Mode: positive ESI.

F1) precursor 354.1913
vs (over 70%): 337.165 [C18H25O6+] | m (10 to 30%): 83.049 [C5H7O+],153.055 [C8H9O3+],193.122 [C12H17O2+],219.102 [C13H15O3+],237.112 [C13H17O4+],291.159 [C17H23O4+],319.154 [C18H23O5+],319.191,337.201 | w (up to 10%): 109.065 [C7H9O+],247.169 [C16H23O2+],301.144 [C18H21O4+],301.180
Assignment: Likely formula C18H24O6 ([M+NH4]+, ion C18H28NO6+). Estimated probability 0.99. Elutes at 480 s.

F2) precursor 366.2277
vs (over 70%): 331.153,331.191 [C20H27O4+],349.164 | s (30 to 70%): 285.148 [C18H21O3+],285.185 [C19H25O2+],303.159 [C18H23O4+],313.180 [C20H25O3+],348.261,349.202 [C20H29O5+] | m (10 to 30%): 107.086 [C8H11+],243.138,257.154 [C17H21O2+],289.144 [C17H21O4+],303.195 [C19H27O3+]
Assignment: Likely formula C20H28O5 ([M+NH4]+, ion C20H32NO5+). Estimated probability 0.99. Elutes at 477 s.

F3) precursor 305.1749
vs (over 70%): 247.133 [C15H19O3+],305.174 [precursor] | s (30 to 70%): 287.163 | m (10 to 30%): 107.086 [C8H11+],109.065 [C7H9O+],151.076 [C9H11O2+],161.096 [C11H13O+],187.112 [C13H15O+],189.091 [C12H13O2+],205.123 [C13H17O2+],227.143 [C16H19O+],245.154 [C16H21O2+],259.169 [C17H23O2+],269.153
Assignment: Composition C18H25O4+; not identified further. Estimated probability 1.00. Elutes at 477 s.

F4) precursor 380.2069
vs (over 70%): 345.170 [C20H25O5+],363.180 [C20H27O6+] | s (30 to 70%): 253.159 [C18H21O+],255.175 [C18H23O+],299.165 [C19H23O3+],317.175 [C19H25O4+],327.158 [C20H23O4+] | m (10 to 30%): 107.086 [C8H11+],257.153 [C17H21O2+],271.169 [C18H23O2+],285.149 [C18H21O3+],303.159 [C18H23O4+],327.196,345.207
Assignment: Likely formula C20H26O6 ([M+NH4]+, ion C20H30NO6+). Estimated probability 0.96. Elutes at 480 s.

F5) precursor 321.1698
vs (over 70%): 257.154 [C17H21O2+],303.159 [C18H23O4+],321.169 [precursor] | s (30 to 70%): 107.086 [C8H11+],119.086 [C9H11+],121.101,139.112 [C9H15O+],215.144 [C15H19O+],243.138 [C16H19O2+],261.149 [C16H21O3+],275.164 [C17H23O3+],285.149 [C18H21O3+],303.196,304.163
Assignment: Likely formula C18H24O5 ([M+H]+, ion C18H25O5+). Estimated probability 0.90. Elutes at 482 s.

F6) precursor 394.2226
vs (over 70%): 359.186 [C21H27O5+],377.197 [C21H29O6+] | s (30 to 70%): 153.091 [C9H13O2+],313.180 [C20H25O3+],331.191 [C20H27O4+],341.175 [C21H25O4+] | m (10 to 30%): 107.086 [C8H11+],285.185 [C19H25O2+],295.171,299.165 [C19H23O3+],327.159 [C20H23O4+],331.154 [C19H23O5+],359.148,377.157
Assignment: Likely formula C21H28O6 ([M+NH4]+, ion C21H32NO6+). Estimated probability 0.95. Elutes at 482 s.

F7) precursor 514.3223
vs (over 70%): 169.123 [C10H17O2+] | s (30 to 70%): 117.055 [C5H9O3+] | m (10 to 30%): 125.096 [C8H13O+],157.123 [C9H17O2+] | w (up to 10%): 81.070,89.060 [C4H9O2+],97.101 [C7H13+],99.044 [C5H7O2+],103.039 [C4H7O3+],107.086,127.039 [C6H7O3+],133.086,161.081 [C7H13O4+]
Assignment: Likely formula C23H44O11 ([M+NH4]+, ion C23H48NO11+). Estimated probability 0.94. Elutes at 481 s.

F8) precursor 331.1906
vs (over 70%): 207.102 [C12H15O3+] | s (30 to 70%): 99.044 [C5H7O2+],125.096 [C8H13O+] | m (10 to 30%): 107.086 [C8H11+],133.101,161.096 [C11H13O+],295.227,313.180 [C20H25O3+],331.191 [precursor] | w (up to 10%): 81.070 [C6H9+],119.086 [C9H11+],121.101,147.081 [C10H11O+],189.092 [C12H13O2+]
Assignment: Composition C20H27O4+; not identified further. Estimated probability 1.00. Elutes at 478 s.

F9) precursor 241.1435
vs (over 70%): 121.101,135.117 [C10H15+] | s (30 to 70%): 107.086 [C8H11+],125.096 [C8H13O+],163.112 [C11H15O+],181.122 [C11H17O2+],205.123 [C13H17O2+],223.133 [C13H19O3+],241.143 [precursor] | m (10 to 30%): 119.086 [C9H11+],123.080 [C8H11O+],145.101,159.117 [C12H15+],177.128 [C12H17O+]
Assignment: Likely formula C13H20O4 ([M+H]+, ion C13H21O4+). Estimated probability 0.96. Elutes at 478 s.

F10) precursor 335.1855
vs (over 70%): 317.175 [C19H25O4+],335.185 [precursor] | s (30 to 70%): 95.086 [C7H11+],107.086 [C8H11+],151.076 [C9H11O2+],171.117 [C13H15+],175.112 [C12H15O+],271.169 [C18H23O2+],289.180 [C18H25O3+],299.164 [C19H23O3+],303.160 [C18H23O4+] | m (10 to 30%): 145.101,257.154 [C17H21O2+],318.178
Assignment: Composition C19H27O5+; not identified further. Estimated probability 1.00. Elutes at 483 s.

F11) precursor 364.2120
vs (over 70%): 329.175 [C20H25O4+],347.186 [C20H27O5+] | s (30 to 70%): 283.170 [C19H23O2+],301.180 [C19H25O3+],311.164 [C20H23O3+] | m (10 to 30%): 107.086 [C8H11+],119.086 [C9H11+],135.081 [C9H11O+],269.153 [C18H21O2+],287.164 [C18H23O3+],301.144 [C18H21O4+],329.140,347.149,364.214 [precursor]
Assignment: Likely formula C20H26O5 ([M+NH4]+, ion C20H30NO5+). Estimated probability 0.95. Elutes at 481 s.

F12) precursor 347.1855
vs (over 70%): 176.074,193.086 [C11H13O3+],347.185 [precursor] | s (30 to 70%): 177.077,194.085,195.088,299.205,329.175 [C20H25O4+] | m (10 to 30%): 107.086 [C8H11+],110.060,158.064,283.169 [C19H23O2+],301.180 [C19H25O3+],311.164 [C20H23O3+]
Assignment: Composition C20H27O5+; not identified further. Estimated probability 1.00. Elutes at 478 s.

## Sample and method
Source given for the study: Ocean Environmental Samples
MS platform: Q Exactive
Method: Q Exactive
Title: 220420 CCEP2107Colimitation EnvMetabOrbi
Tags: Ocean
